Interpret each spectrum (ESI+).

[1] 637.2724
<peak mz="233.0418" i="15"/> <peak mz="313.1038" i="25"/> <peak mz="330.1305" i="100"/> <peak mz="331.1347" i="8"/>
Not annotated. RT = 159 s

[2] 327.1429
<peak mz="81.0697" i="58"/> [C6H9+] <peak mz="95.0853" i="14"/> [C7H11+] <peak mz="99.0803" i="100"/> [C6H11O+] <peak mz="123.0438" i="27"/> [C7H7O2+] <peak mz="123.0801" i="9"/> [C8H11O+] <peak mz="141.0908" i="4"/> [C8H13O2+ (loss of C8H10O5)] <peak mz="165.0543" i="6"/> [C9H9O3+ (loss of C7H14O4)] <peak mz="167.0336" i="20"/> [C8H7O4+ (loss of C8H16O3)] <peak mz="169.0491" i="14"/> [C8H9O4+ (loss of C8H14O3)] <peak mz="177.0542" i="7"/> [C10H9O3+ (loss of C6H14O4)] <peak mz="189.0544" i="7"/> <peak mz="193.0492" i="19"/> [C10H9O4+ (loss of C6H14O3)] <peak mz="195.0285" i="12"/> [C9H7O5+ (loss of C7H16O2)] <peak mz="205.0494" i="6"/> <peak mz="220.0642" i="6"/> <peak mz="273.1115" i="8"/> [C16H17O4+ (loss of 3 H2O)] <peak mz="291.1224" i="10"/> [C16H19O5+ (loss of 2 H2O)]
Likely formula C16H22O7 ([M+H]+, ion C16H23O7+). RT = 174 s.
Possible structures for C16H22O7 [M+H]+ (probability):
  CC(O)CCCC(O)CC(=O)c1c(O)cc(O)cc1CC(=O)O (in silico) (11%)
  not listed (89%)

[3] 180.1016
<peak mz="55.0545" i="8"/> [C4H7+ (loss of C6H7NO2)] <peak mz="80.0493" i="33"/> [C5H6N+ (loss of C5H8O2)] <peak mz="83.0490" i="5"/> [C5H7O+ (loss of C5H7NO)] <peak mz="93.0697" i="5"/> [C7H9+ (loss of C3H5NO2)] <peak mz="94.0650" i="4"/> [C6H8N+ (loss of C4H6O2)] <peak mz="95.0490" i="2"/> [C6H7O+ (loss of C4H7NO)] <peak mz="101.0596" i="16"/> [C5H9O2+ (loss of C5H5N)] <peak mz="107.0854" i="2"/> [C8H11+ (loss of C2H3NO2)] <peak mz="109.0646" i="2"/> [C7H9O+ (loss of C3H5NO)] <peak mz="117.0696" i="2"/> [C9H9+ (loss of CH5NO2)] <peak mz="120.0806" i="3"/> [C8H10N+ (loss of C2H4O2)] <peak mz="121.0646" i="15"/> [C8H9O+ (loss of C2H5NO)] <peak mz="123.0440" i="2"/> [C7H7O2+ (loss of C3H7N)] <peak mz="134.0961" i="3"/> [C9H12N+ (loss of CH2O2)] <peak mz="135.0802" i="5"/> [C9H11O+ (loss of CH3NO)] <peak mz="138.0912" i="4"/> [C8H12NO+ (loss of C2H2O)] <peak mz="139.0753" i="2"/> [C8H11O2+ (loss of C2H3N)] <peak mz="150.0911" i="24"/> [C9H12NO+ (loss of CH2O)] <peak mz="151.0945" i="2"/> <peak mz="162.0908" i="2"/> [C10H12NO+ (loss of H2O)] <peak mz="163.0750" i="4"/> [C10H11O2+ (loss of NH3)] <peak mz="180.1016" i="100"/> [precursor]
Composition C10H14NO2+; not identified further. RT = 165 s

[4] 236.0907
<peak mz="114.0550" i="6"/> [C5H8NO2+ (loss of C7H6O2)] <peak mz="136.0392" i="9"/> [C7H6NO2+ (loss of C5H8O2)] <peak mz="148.0755" i="7"/> [C9H10NO+ (loss of C3H4O3)] <peak mz="151.0389" i="5"/> [C8H7O3+ (loss of C4H7NO)] <peak mz="158.0600" i="8"/> [C10H8NO+ (loss of C2H6O3)] <peak mz="161.0957" i="9"/> [C11H13O+ (loss of CHNO3)] <peak mz="173.0708" i="6"/> <peak mz="175.0749" i="13"/> [C11H11O2+ (loss of CH3NO2)] <peak mz="176.0687" i="8"/> <peak mz="178.0320" i="8"/> <peak mz="185.0598" i="6"/> <peak mz="189.0907" i="13"/> <peak mz="191.0691" i="13"/> [C11H11O3+ (loss of CH3NO)] <peak mz="192.0633" i="7"/> <peak mz="193.0492" i="7"/> [C10H9O4+ (loss of C2H5N)] <peak mz="195.0651" i="21"/> [C10H11O4+ (loss of C2H3N)] <peak mz="196.0968" i="7"/> <peak mz="207.0650" i="5"/> [C11H11O4+ (loss of CH3N)] <peak mz="217.0851" i="33"/> <peak mz="218.0804" i="41"/> [C12H12NO3+ (loss of H2O)] <peak mz="219.0645" i="6"/> [C12H11O4+ (loss of NH3)] <peak mz="236.0916" i="100"/> [precursor]
Composition C12H14NO4+; not identified further. RT = 168 s

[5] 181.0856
<peak mz="55.0545" i="7"/> [C4H7+ (loss of C6H6O3)] <peak mz="79.0541" i="5"/> [C6H7+ (loss of C4H6O3)] <peak mz="91.0540" i="5"/> [C7H7+ (loss of C3H6O3)] <peak mz="93.0697" i="27"/> [C7H9+ (loss of C3H4O3)] <peak mz="95.0489" i="6"/> [C6H7O+ (loss of C4H6O2)] <peak mz="97.0283" i="6"/> [C5H5O2+ (loss of C5H8O)] <peak mz="107.0853" i="11"/> [C8H11+ (loss of C2H2O3)] <peak mz="109.0646" i="9"/> [C7H9O+ (loss of C3H4O2)] <peak mz="111.0802" i="4"/> [C7H11O+ (loss of C3H2O2)] <peak mz="117.0696" i="8"/> [C9H9+ (loss of CH2O2 + H2O)] <peak mz="121.0646" i="94"/> [C8H9O+ (loss of C2H4O2)] <peak mz="122.0678" i="7"/> <peak mz="122.0716" i="4"/> <peak mz="123.0438" i="9"/> [C7H7O2+ (loss of C3H6O)] <peak mz="135.0803" i="29"/> [C9H11O+ (loss of CH2O2)] <peak mz="135.0910" i="4"/> <peak mz="138.0911" i="17"/> <peak mz="139.0751" i="15"/> [C8H11O2+ (loss of C2H2O)] <peak mz="145.0644" i="6"/> [C10H9O+ (loss of 2 H2O)] <peak mz="163.0748" i="20"/> [C10H11O2+ (loss of H2O)] <peak mz="163.0866" i="4"/> <peak mz="181.0847" i="100"/> [precursor]
Composition C10H13O3+; not identified further. RT = 161 s

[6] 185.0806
<peak mz="57.0701" i="2"/> [C4H9+ (loss of C5H4O4)] <peak mz="67.0542" i="1"/> [C5H7+ (loss of C4H6O4)] <peak mz="79.0541" i="2"/> [C6H7+ (loss of C3H6O4)] <peak mz="81.0697" i="5"/> [C6H9+ (loss of C3H4O4)] <peak mz="84.9595" i="2"/> <peak mz="85.0282" i="1"/> [C4H5O2+ (loss of C5H8O2)] <peak mz="93.0697" i="1"/> [C7H9+ (loss of C2H4O4)] <peak mz="97.0282" i="1"/> [C5H5O2+ (loss of C4H8O2)] <peak mz="97.0646" i="1"/> [C6H9O+ (loss of C3H4O3)] <peak mz="102.0548" i="2"/> <peak mz="102.0912" i="2"/> <peak mz="107.0488" i="1"/> [C7H7O+ (loss of C2H6O3)] <peak mz="109.0646" i="1"/> [C7H9O+ (loss of C2H4O3)] <peak mz="111.0802" i="2"/> [C7H11O+ (loss of C2H2O3)] <peak mz="121.1010" i="3"/> <peak mz="125.0595" i="12"/> [C7H9O2+ (loss of C2H4O2)] <peak mz="139.0751" i="15"/> [C8H11O2+ (loss of CH2O2)] <peak mz="140.0787" i="1"/> <peak mz="166.0854" i="1"/> <peak mz="167.0699" i="3"/> [C9H11O3+ (loss of H2O)] <peak mz="167.1062" i="2"/> <peak mz="185.0805" i="100"/> [precursor]
Composition C9H13O4+; not identified further. RT = 155 s

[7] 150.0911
<peak mz="67.0542" i="4"/> [C5H7+ (loss of C4H5NO)] <peak mz="79.0541" i="4"/> [C6H7+ (loss of C3H5NO)] <peak mz="80.0494" i="3"/> [C5H6N+ (loss of C4H6O)] <peak mz="81.0698" i="3"/> [C6H9+ (loss of C3H3NO)] <peak mz="83.0490" i="3"/> [C5H7O+ (loss of C4H5N)] <peak mz="91.0540" i="5"/> [C7H7+ (loss of C2H5NO)] <peak mz="93.0697" i="5"/> [C7H9+ (loss of C2H3NO)] <peak mz="95.0490" i="4"/> [C6H7O+ (loss of C3H5N)] <peak mz="95.0853" i="4"/> [C7H11+ (loss of C2HNO)] <peak mz="105.0334" i="3"/> [C7H5O+ (loss of C2H7N)] <peak mz="105.0697" i="9"/> [C8H9+ (loss of CH3NO)] <peak mz="106.0650" i="19"/> [C7H8N+ (loss of C2H4O)] <peak mz="107.0853" i="4"/> [C8H11+ (loss of HNCO)] <peak mz="109.0647" i="3"/> [C7H9O+ (loss of C2H3N)] <peak mz="121.0645" i="3"/> [C8H9O+ (loss of CH3N)] <peak mz="122.0598" i="2"/> [C7H8NO+ (loss of C2H4)] <peak mz="122.0962" i="7"/> [C8H12N+ (loss of CO)] <peak mz="123.0438" i="4"/> <peak mz="123.0802" i="5"/> [C8H11O+ (loss of HCN)] <peak mz="132.0806" i="3"/> [C9H10N+ (loss of H2O)] <peak mz="133.0647" i="4"/> [C9H9O+ (loss of NH3)] <peak mz="150.0910" i="100"/> [precursor]
Composition C9H12NO+; not identified further. RT = 169 s

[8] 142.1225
<peak mz="55.0545" i="19"/> [C4H7+ (loss of C4H9NO)] <peak mz="60.0445" i="100"/> [C2H6NO+ (loss of C6H10)] <peak mz="81.0698" i="5"/> [C6H9+ (loss of C2H7NO)] <peak mz="83.0854" i="36"/> [C6H11+ (loss of C2H5NO)] <peak mz="97.0283" i="6"/> <peak mz="97.0647" i="5"/> [C6H9O+ (loss of C2H7N)] <peak mz="97.1011" i="13"/> [C7H13+ (loss of CH3NO)] <peak mz="100.0391" i="6"/> <peak mz="113.9635" i="5"/> <peak mz="115.0388" i="7"/> <peak mz="120.0234" i="13"/> <peak mz="125.0231" i="14"/> <peak mz="125.0959" i="5"/> [C8H13O+ (loss of NH3)] <peak mz="142.1224" i="79"/> [precursor]
Likely formula C8H15NO ([M+H]+, ion C8H16NO+). RT = 172 s.
Possible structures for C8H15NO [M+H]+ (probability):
  N-Cyclohexylacetamide, CC(=O)NC1CCCCC1 (47%)
  not listed (53%)

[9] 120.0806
<peak mz="65.0386" i="8"/> [C5H5+ (loss of C3H5N)] <peak mz="91.0541" i="7"/> [C7H7+ (loss of CH3N)] <peak mz="92.0493" i="51"/> [C6H6N+ (loss of C2H4)] <peak mz="93.0526" i="3"/> <peak mz="93.0697" i="10"/> [C7H9+ (loss of HCN)] <peak mz="103.0540" i="19"/> [C8H7+ (loss of NH3)] <peak mz="120.0805" i="100"/> [precursor]
Composition C8H10N+; not identified further. RT = 170 s

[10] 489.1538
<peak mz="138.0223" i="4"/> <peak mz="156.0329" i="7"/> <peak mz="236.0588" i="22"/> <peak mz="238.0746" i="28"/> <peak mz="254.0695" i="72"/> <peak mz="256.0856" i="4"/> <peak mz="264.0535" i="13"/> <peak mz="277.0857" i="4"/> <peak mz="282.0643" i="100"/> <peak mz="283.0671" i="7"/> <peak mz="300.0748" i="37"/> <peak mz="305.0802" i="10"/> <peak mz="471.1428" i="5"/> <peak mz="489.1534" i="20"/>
Unknown. RT = 166 s

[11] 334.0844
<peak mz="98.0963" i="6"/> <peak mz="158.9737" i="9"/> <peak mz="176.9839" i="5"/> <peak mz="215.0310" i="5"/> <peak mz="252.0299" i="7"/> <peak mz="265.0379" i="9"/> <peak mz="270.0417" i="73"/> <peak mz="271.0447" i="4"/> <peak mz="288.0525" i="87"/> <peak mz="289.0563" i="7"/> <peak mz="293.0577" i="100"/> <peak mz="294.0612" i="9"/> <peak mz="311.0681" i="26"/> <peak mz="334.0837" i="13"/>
Unassigned. RT = 170 s

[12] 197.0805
<peak mz="81.0697" i="22"/> [C6H9+ (loss of C4H4O4)] <peak mz="95.0854" i="3"/> <peak mz="105.0697" i="4"/> <peak mz="109.0646" i="25"/> [C7H9O+ (loss of C3H4O3)] <peak mz="123.0802" i="3"/> [C8H11O+ (loss of C2H2O3)] <peak mz="125.0231" i="6"/> <peak mz="125.0594" i="4"/> <peak mz="133.0645" i="7"/> [C9H9O+ (loss of CH2O2 + H2O)] <peak mz="137.0595" i="65"/> [C8H9O2+ (loss of C2H4O2)] <peak mz="139.0387" i="4"/> <peak mz="139.0750" i="3"/> <peak mz="142.0496" i="5"/> <peak mz="151.0751" i="7"/> [C9H11O2+ (loss of CH2O2)] <peak mz="153.0907" i="12"/> <peak mz="179.0699" i="4"/> [C10H11O3+ (loss of H2O)] <peak mz="180.1015" i="4"/> <peak mz="181.0856" i="7"/> <peak mz="197.0805" i="100"/> [precursor]
Level 3: related to the [M+H]+ ion of Terrein, CCCC1CC(=O)C(=O)C1=O, with +C2H2O (+42.0106 Da). Ion C10H13O4+, neutral C10H12O4. The link is tentative. RT = 162 s

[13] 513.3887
<peak mz="84.0806" i="5"/> [C5H10N+] <peak mz="116.1068" i="100"/> [C6H14NO+] <peak mz="123.1167" i="10"/> [C9H15+] <peak mz="142.1224" i="6"/> [C8H16NO+] <peak mz="198.1848" i="6"/> [C12H24NO+] <peak mz="513.3887" i="56"/> [precursor]
Composition C28H53N2O6+; not identified further. RT = 167 s

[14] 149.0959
<peak mz="55.0181" i="13"/> [C3H3O+ (loss of C7H10)] <peak mz="67.0542" i="4"/> [C5H7+ (loss of C5H6O)] <peak mz="79.0542" i="15"/> [C6H7+ (loss of C4H6O)] <peak mz="81.0697" i="6"/> [C6H9+ (loss of C4H4O)] <peak mz="91.0541" i="13"/> [C7H7+ (loss of C3H6O)] <peak mz="93.0697" i="40"/> [C7H9+ (loss of C3H4O)] <peak mz="94.0648" i="3"/> <peak mz="95.0492" i="3"/> [C6H7O+ (loss of C4H6)] <peak mz="103.0541" i="12"/> [C8H7+ (loss of C2H6O)] <peak mz="105.0334" i="7"/> [C7H5O+ (loss of C3H8)] <peak mz="105.0698" i="10"/> [C8H9+ (loss of C2H4O)] <peak mz="107.0489" i="12"/> [C7H7O+ (loss of C3H6)] <peak mz="107.0854" i="16"/> [C8H11+ (loss of C2H2O)] <peak mz="108.0806" i="4"/> <peak mz="121.0283" i="8"/> <peak mz="121.0646" i="18"/> [C8H9O+ (loss of C2H4)] <peak mz="121.1009" i="15"/> <peak mz="122.0597" i="4"/> <peak mz="131.0491" i="14"/> <peak mz="131.0854" i="20"/> [C10H11+ (loss of H2O)] <peak mz="132.0441" i="3"/> <peak mz="149.0958" i="100"/> [precursor]
Composition C10H13O+; not identified further. RT = 158 s

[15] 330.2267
<peak mz="76.0756" i="10"/> [C3H10NO+] <peak mz="81.0697" i="8"/> [C6H9+] <peak mz="84.0806" i="5"/> [C5H10N+] <peak mz="115.0388" i="5"/> [C5H7O3+] <peak mz="116.1067" i="100"/> [C6H14NO+] <peak mz="123.1165" i="28"/> [C9H15+] <peak mz="142.1224" i="4"/> [C8H16NO+ (loss of C9H16O4)] <peak mz="233.0417" i="4"/> <peak mz="313.1036" i="6"/> <peak mz="330.2265" i="40"/> [precursor]
Likely formula C17H31NO5 ([M+H]+, ion C17H32NO5+). Likely class: Fatty Acyls. RT = 169 s.
Possible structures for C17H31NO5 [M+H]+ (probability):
  COCCN1C(C)(C)CC(OC(=O)CCCC(=O)O)CC1(C)C (in silico) (9%)
  COCCN1C(C)(C)CC(OC(=O)CCC(=O)OC)CC1(C)C (in silico) (6%)
  not listed (85%)

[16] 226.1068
<peak mz="55.0544" i="7"/> [C4H7+ (loss of C7H9NO4)] <peak mz="80.0493" i="13"/> [C5H6N+ (loss of C6H10O4)] <peak mz="83.0489" i="5"/> [C5H7O+ (loss of C6H9NO3)] <peak mz="101.0595" i="26"/> [C5H9O2+ (loss of C6H7NO2)] <peak mz="108.0441" i="33"/> [C6H6NO+ (loss of C5H10O3)] <peak mz="120.0805" i="9"/> [C8H10N+ (loss of C3H6O4)] <peak mz="122.0598" i="11"/> [C7H8NO+ (loss of C4H8O3)] <peak mz="148.0753" i="5"/> [C9H10NO+ (loss of C2H6O3)] <peak mz="150.0910" i="21"/> [C9H12NO+ (loss of C2H4O3)] <peak mz="162.0909" i="10"/> [C10H12NO+ (loss of CH2O2 + H2O)] <peak mz="167.0700" i="6"/> [C9H11O3+ (loss of C2H5NO)] <peak mz="180.1015" i="100"/> [C10H14NO2+ (loss of CH2O2)] <peak mz="181.1047" i="5"/> <peak mz="208.0964" i="47"/> [C11H14NO3+ (loss of H2O)]
Likely formula C11H15NO4 ([M+H]+, ion C11H16NO4+). RT = 162 s.
Possible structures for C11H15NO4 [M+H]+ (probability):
  5-[2-formyl-5-(hydroxymethyl)pyrrol-1-yl]pentanoic acid, O=Cc1ccc(CO)n1CCCCC(=O)O (in silico) (11%)
  not listed (89%)

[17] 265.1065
<peak mz="55.0544" i="10"/> [C4H7+] <peak mz="69.0698" i="72"/> [C5H9+ (loss of C9H8O5)] <peak mz="81.0698" i="13"/> [C6H9+ (loss of C8H8O5)] <peak mz="95.0854" i="10"/> [C7H11+ (loss of C7H6O5)] <peak mz="97.0647" i="17"/> [C6H9O+ (loss of C8H8O4)] <peak mz="98.0963" i="9"/> <peak mz="99.0439" i="26"/> [C5H7O2+ (loss of C9H10O3)] <peak mz="123.0438" i="22"/> [C7H7O2+ (loss of C7H10O3)] <peak mz="167.0335" i="37"/> [C8H7O4+ (loss of C6H10O)] <peak mz="168.0777" i="9"/> [C9H12O3+•] <peak mz="177.0542" i="18"/> [C10H9O3+ (loss of C4H8O2)] <peak mz="189.0543" i="35"/> [C11H9O3+ (loss of C3H8O2)] <peak mz="193.0493" i="73"/> [C10H9O4+ (loss of C4H8O)] <peak mz="195.0285" i="22"/> [C9H7O5+ (loss of C5H10)] <peak mz="201.0905" i="14"/> [C13H13O2+ (loss of CH2O2 + H2O)] <peak mz="205.0492" i="32"/> [C11H9O4+ (loss of C3H8O)] <peak mz="205.1217" i="10"/> <peak mz="219.1008" i="20"/> [C13H15O3+ (loss of CH2O2)] <peak mz="229.0851" i="11"/> [C14H13O3+ (loss of 2 H2O)] <peak mz="247.0957" i="40"/> [C14H15O4+ (loss of H2O)] <peak mz="247.1323" i="21"/> <peak mz="265.1057" i="100"/> [precursor]
Composition C14H17O5+; not identified further. RT = 169 s

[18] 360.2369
<peak mz="62.0601" i="5"/> [C2H8NO+] <peak mz="81.0698" i="9"/> [C6H9+] <peak mz="84.0807" i="8"/> [C5H10N+] <peak mz="88.0756" i="4"/> [C4H10NO+] <peak mz="102.0912" i="31"/> [C5H12NO+] <peak mz="106.0860" i="10"/> [C4H12NO2+] <peak mz="115.0387" i="8"/> [C5H7O3+] <peak mz="123.1165" i="27"/> [C9H15+] <peak mz="146.1173" i="84"/> [C7H16NO2+] <peak mz="159.0649" i="16"/> [C7H11O4+] <peak mz="172.1329" i="5"/> [C9H18NO2+ (loss of C9H16O4)] <peak mz="220.1176" i="18"/> [C9H18NO5+ (loss of C9H16O)] <peak mz="260.1487" i="38"/> [C12H22NO5+ (loss of C6H12O)] <peak mz="360.2372" i="100"/> [precursor]
Likely formula C18H33NO6 ([M+H]+, ion C18H34NO6+). Likely class: Fatty Acyls. RT = 156 s.
Possible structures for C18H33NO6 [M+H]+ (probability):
  COC(=O)CCC(=O)OCCOCCN1C(C)(C)CC(O)CC1(C)C (in silico) (13%)
  COC(=O)CCC(=O)OC1CC(C)(C)N(OCC(C)(C)O)C(C)(C)C1 (7%)
  not listed (80%)

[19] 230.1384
<peak mz="57.0701" i="11"/> [C4H9+ (loss of C7H11NO4)] <peak mz="67.0543" i="7"/> [C5H7+ (loss of C6H13NO4)] <peak mz="69.0698" i="5"/> [C5H9+ (loss of C6H11NO4)] <peak mz="86.0600" i="5"/> <peak mz="88.0755" i="71"/> <peak mz="107.0854" i="5"/> [C8H11+ (loss of C3H9NO4)] <peak mz="109.1010" i="14"/> [C8H13+ (loss of C3H7NO4)] <peak mz="114.0548" i="5"/> <peak mz="125.0595" i="5"/> [C7H9O2+ (loss of C4H11NO2)] <peak mz="152.1067" i="31"/> [C9H14NO+ (loss of C2H6O3)] <peak mz="153.0908" i="8"/> [C9H13O2+ (loss of C2H7NO2)] <peak mz="170.1172" i="100"/> [C9H16NO2+ (loss of C2H4O2)] <peak mz="171.1210" i="5"/> <peak mz="185.0806" i="80"/> [C9H13O4+ (loss of C2H7N)] <peak mz="186.0841" i="5"/> <peak mz="188.1282" i="12"/> [C9H18NO3+ (loss of C2H2O)] <peak mz="189.0544" i="11"/> <peak mz="212.1279" i="12"/> [C11H18NO3+ (loss of H2O)]
Composition C11H20NO4+; not identified further. RT = 156 s

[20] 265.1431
<peak mz="69.0698" i="34"/> [C5H9+ (loss of C10H12O4)] <peak mz="81.0697" i="21"/> [C6H9+ (loss of C9H12O4)] <peak mz="95.0853" i="13"/> [C7H11+ (loss of C8H10O4)] <peak mz="99.0439" i="21"/> [C5H7O2+ (loss of C10H14O2)] <peak mz="107.0853" i="13"/> [C8H11+ (loss of C7H10O4)] <peak mz="123.0438" i="24"/> [C7H7O2+ (loss of C8H14O2)] <peak mz="123.0802" i="11"/> [C8H11O+ (loss of C7H10O3)] <peak mz="141.0544" i="15"/> [C7H9O3+ (loss of C8H12O)] <peak mz="167.0336" i="15"/> [C8H7O4+ (loss of C7H14)] <peak mz="183.1164" i="20"/> [C14H15+ (loss of CH6O4)] <peak mz="187.1114" i="32"/> [C13H15O+ (loss of C2H6O3)] <peak mz="189.0543" i="15"/> <peak mz="193.0493" i="33"/> [C10H9O4+ (loss of C5H12)] <peak mz="201.1270" i="25"/> [C14H17O+ (loss of CH2O2 + H2O)] <peak mz="205.0492" i="20"/> <peak mz="205.1219" i="100"/> [C13H17O2+ (loss of C2H4O2)] <peak mz="211.1111" i="17"/> [C15H15O+ (loss of 3 H2O)] <peak mz="223.1324" i="72"/> [C13H19O3+ (loss of C2H2O)] <peak mz="229.1217" i="52"/> [C15H17O2+ (loss of 2 H2O)] <peak mz="247.0958" i="28"/> <peak mz="247.1323" i="82"/> [C15H19O3+ (loss of H2O)] <peak mz="265.1425" i="59"/> [precursor]
Composition C15H21O4+; not identified further. RT = 174 s

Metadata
Source: Alternaria
Mass spectrometer: Q Exactive
Preparation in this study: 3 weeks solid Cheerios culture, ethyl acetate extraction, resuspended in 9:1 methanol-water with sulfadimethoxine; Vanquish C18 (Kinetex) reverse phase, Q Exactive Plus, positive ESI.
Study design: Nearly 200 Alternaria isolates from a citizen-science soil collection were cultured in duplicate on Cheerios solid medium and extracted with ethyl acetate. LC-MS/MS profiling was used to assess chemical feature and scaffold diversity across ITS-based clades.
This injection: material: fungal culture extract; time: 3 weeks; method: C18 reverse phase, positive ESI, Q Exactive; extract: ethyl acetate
Data set: Chemical and Genetic Fungal Diversity
